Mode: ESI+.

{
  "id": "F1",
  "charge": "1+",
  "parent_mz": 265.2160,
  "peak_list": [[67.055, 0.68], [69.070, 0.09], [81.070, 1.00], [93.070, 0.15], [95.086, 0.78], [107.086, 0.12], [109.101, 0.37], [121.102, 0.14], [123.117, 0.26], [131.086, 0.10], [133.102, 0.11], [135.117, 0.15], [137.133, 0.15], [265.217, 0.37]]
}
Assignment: The ion is C17H29O2+. (p = 1.00). RT 6.0 min.
Assigned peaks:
  67.055: C5H7+
  69.070: C5H9+
  81.070: C6H9+
  93.070: C7H9+
  95.086: C7H11+
  107.086: C8H11+
  109.101: C8H13+
  121.102: C9H13+
  123.117: C9H15+
  131.086: C10H11+
  133.102: C10H13+
  135.117: C10H15+
  137.133: C10H17+
  265.217: C17H29O2+ (precursor)

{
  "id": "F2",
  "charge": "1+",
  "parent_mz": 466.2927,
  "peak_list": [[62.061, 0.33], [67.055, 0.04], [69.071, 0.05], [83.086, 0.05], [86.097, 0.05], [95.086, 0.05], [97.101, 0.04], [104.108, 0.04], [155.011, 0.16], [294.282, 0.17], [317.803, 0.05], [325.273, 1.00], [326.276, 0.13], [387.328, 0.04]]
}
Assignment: Fragments are those of a lysophosphatidylethanolamine. Mass fits LPE 17:1, C22H44NO7P, as [M+H]+. The chain is known only by its carbons and double bonds. RT 6.0 min.
Assigned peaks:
  62.061: C2H8NO+
  67.055: C5H7+
  69.071: C5H9+
  83.086: C6H11+
  95.086: C7H11+
  97.101: C7H13+
  155.011: C3H8O5P+
  325.273: C20H37O3+

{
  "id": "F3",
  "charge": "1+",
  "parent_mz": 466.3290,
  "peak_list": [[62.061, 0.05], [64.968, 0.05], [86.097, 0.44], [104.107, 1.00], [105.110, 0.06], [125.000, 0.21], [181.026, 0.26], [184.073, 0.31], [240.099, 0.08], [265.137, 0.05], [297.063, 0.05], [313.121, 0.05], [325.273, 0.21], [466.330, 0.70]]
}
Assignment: [M+H]+ of LPC O-15:1, C23H48NO6P. (p = 0.95). RT 6.1 min.
Assigned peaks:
  62.061: C2H8NO+
  86.097: C5H12N+
  104.107: C5H14NO+
  125.000: C2H6O4P+
  181.026: C5H10O5P+
  184.073: C5H15NO4P+
  240.099: C8H19NO5P+
  325.273: C20H37O3+
  466.330: C23H49NO6P+ (precursor)

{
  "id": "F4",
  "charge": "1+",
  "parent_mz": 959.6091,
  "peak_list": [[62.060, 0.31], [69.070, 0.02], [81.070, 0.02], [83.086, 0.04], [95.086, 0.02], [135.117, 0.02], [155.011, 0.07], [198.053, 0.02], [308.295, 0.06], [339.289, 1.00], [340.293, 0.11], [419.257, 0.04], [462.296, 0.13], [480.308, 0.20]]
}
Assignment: The ion is C46H93N2O14P2+. Likely class: Glycerophospholipids. (p = 0.94). RT 6.3 min.
Assigned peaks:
  62.060: C2H8NO+
  155.011: C3H8O5P+
  308.295: C20H38NO+
  339.289: C21H39O3+
  462.296: C23H45NO6P+
  480.308: C23H47NO7P+

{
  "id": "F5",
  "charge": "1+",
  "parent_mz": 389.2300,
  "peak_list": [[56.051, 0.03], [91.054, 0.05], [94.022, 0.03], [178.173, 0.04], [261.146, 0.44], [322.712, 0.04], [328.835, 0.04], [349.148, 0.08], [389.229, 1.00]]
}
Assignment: The ion is C21H34NaO5+. (p = 0.92). RT 6.4 min.
Candidates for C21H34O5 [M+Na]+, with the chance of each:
  CCCCC(C=C1CC(CO)(COC(=O)C2CCCCC2)OC1=O)CC, p=11%
  COCOC1CC(C)C(C)(CCC=O)C2=C1C(C=C(C)CCCO)OC2, p=3%
  none of these, p=86%
Assigned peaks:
  91.054: C7H7+
  261.146: C14H22NaO3+
  389.229: C21H34NaO5+ (precursor)

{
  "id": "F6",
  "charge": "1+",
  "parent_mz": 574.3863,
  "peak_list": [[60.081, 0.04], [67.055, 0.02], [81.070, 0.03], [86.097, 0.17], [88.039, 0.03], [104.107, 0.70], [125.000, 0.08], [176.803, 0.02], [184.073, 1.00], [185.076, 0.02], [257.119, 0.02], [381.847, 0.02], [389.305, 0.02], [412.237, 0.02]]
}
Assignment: Lipid: LPC 22:3 (C30H56NO7P, [M+H]+). RT 6.8 min.
Assigned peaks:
  60.081: C3H10N+
  86.097: C5H12N+
  104.107: C5H14NO+
  125.000: C2H6O4P+
  184.073: C5H15NO4P+

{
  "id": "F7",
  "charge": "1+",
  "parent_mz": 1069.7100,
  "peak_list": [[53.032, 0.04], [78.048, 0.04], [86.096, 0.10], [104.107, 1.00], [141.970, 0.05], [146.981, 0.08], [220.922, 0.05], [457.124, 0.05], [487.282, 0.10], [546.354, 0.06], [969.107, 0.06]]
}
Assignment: The ion is C52H108N2NaO14P2+. (p = 0.99). RT 6.9 min.
Assigned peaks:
  86.096: C5H12N+
  104.107: C5H14NO+
  146.981: C2H5NaO4P+

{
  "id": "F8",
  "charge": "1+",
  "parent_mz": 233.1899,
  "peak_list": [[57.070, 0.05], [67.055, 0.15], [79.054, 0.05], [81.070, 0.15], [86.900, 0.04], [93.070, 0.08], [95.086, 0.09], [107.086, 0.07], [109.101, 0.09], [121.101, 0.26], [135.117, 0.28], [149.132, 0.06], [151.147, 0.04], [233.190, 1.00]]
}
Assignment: The ion is C16H25O+. (p = 1.00). RT 6.9 min.
Assigned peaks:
  57.070: C4H9+
  67.055: C5H7+
  79.054: C6H7+
  81.070: C6H9+
  93.070: C7H9+
  95.086: C7H11+
  107.086: C8H11+
  109.101: C8H13+
  121.101: C9H13+
  135.117: C10H15+
  149.132: C11H17+
  233.190: C16H25O+ (precursor)

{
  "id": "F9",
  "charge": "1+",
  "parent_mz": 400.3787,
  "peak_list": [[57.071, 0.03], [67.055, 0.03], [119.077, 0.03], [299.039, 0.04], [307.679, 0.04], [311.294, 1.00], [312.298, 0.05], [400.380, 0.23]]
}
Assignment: The ion is C24H50NO3+. (p = 0.98). RT 7.5 min.
Candidates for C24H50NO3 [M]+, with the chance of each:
  2-hydroxyethyl-dimethyl-(2-octadecanoyloxyethyl)azanium, CCCCCCCCCCCCCCCCCC(=O)OCC[N+](C)(C)CCO, p=42%
  none of these, p=58%
Assigned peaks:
  311.294: C20H39O2+
  400.380: C24H50NO3+ (precursor)

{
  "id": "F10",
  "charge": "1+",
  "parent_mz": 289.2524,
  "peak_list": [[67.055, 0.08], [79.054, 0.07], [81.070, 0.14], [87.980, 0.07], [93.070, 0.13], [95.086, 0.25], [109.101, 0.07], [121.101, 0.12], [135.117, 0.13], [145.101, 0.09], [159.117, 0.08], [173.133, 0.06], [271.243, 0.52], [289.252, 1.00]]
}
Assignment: The ion is C20H33O+. Likely class: Fatty Acyls. (p = 1.00). RT 8.1 min.
Assigned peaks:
  67.055: C5H7+
  79.054: C6H7+
  81.070: C6H9+
  93.070: C7H9+
  95.086: C7H11+
  109.101: C8H13+
  121.101: C9H13+
  135.117: C10H15+
  145.101: C11H13+
  159.117: C12H15+
  173.133: C13H17+
  271.243: C20H31+
  289.252: C20H33O+ (precursor)

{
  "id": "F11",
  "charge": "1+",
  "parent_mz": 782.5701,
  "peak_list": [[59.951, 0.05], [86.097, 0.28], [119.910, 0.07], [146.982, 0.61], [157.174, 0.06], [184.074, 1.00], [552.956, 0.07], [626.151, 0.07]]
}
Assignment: The ion is C42H82NNaO8P+. (p = 0.95). RT 8.2 min.
Assigned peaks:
  86.097: C5H12N+
  146.982: C2H5NaO4P+

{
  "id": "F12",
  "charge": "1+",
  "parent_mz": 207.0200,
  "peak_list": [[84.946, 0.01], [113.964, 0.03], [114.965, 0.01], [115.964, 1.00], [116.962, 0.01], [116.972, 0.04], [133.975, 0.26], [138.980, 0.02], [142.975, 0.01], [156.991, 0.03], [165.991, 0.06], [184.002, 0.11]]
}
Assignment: Not annotated. RT 9.0 min.

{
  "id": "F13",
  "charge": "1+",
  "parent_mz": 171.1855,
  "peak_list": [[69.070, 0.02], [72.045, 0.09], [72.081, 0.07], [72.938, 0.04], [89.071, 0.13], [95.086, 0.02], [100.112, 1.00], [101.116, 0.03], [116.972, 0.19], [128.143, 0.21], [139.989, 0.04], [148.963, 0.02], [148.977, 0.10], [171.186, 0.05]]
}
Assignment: The ion is C10H23N2+. (p = 0.98). RT 11.8 min.
Assigned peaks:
  72.081: C4H10N+
  100.112: C6H14N+
  128.143: C8H18N+
  171.186: C10H23N2+ (precursor)

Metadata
Species: Mus musculus
Instrument: Q Exactive
Material: uterine cervix
Method: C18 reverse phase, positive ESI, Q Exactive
Extract: methanol-water (1:1)
Sex: female
Data set: ABX 3D Mouse Plates 17-21
Keywords: Antibiotics, mouse models
